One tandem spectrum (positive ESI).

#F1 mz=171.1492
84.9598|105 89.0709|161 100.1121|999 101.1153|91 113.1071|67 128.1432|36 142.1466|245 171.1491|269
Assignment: Ion C9H19N2O+, likely [M+H]+ of C9H18N2O; structure open. Confidence 0.99. Eluted at 8.5 min.
Candidates for C9H18N2O [M+H]+, with the chance of each: 9% 2-amino-N-cyclohexylpropanamide, CC(N)C(=O)NC1CCCCC1 | 9% 1-Cyclohexyl-3-ethylurea, CCNC(=O)NC1CCCCC1 | 82% something else

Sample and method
Source: Homo sapiens
Instrument: Q Exactive
Study design: Sputum methanol extracts from cystic fibrosis patients treated with tobramycin were analysed by HILIC LC-MS/MS to detect tobramycin and its metabolites. Some patients had Aspergillus reads in oxygen experiments and others did not. Each patient has five replicate injections.
Aspergillus reads: present
Method: HILIC positive DDA Q Exactive
Clinical group: cystic fibrosis
Extract: methanol, then water/methanol 4:1
Material: sputum
Treatment: tobramycin
Project: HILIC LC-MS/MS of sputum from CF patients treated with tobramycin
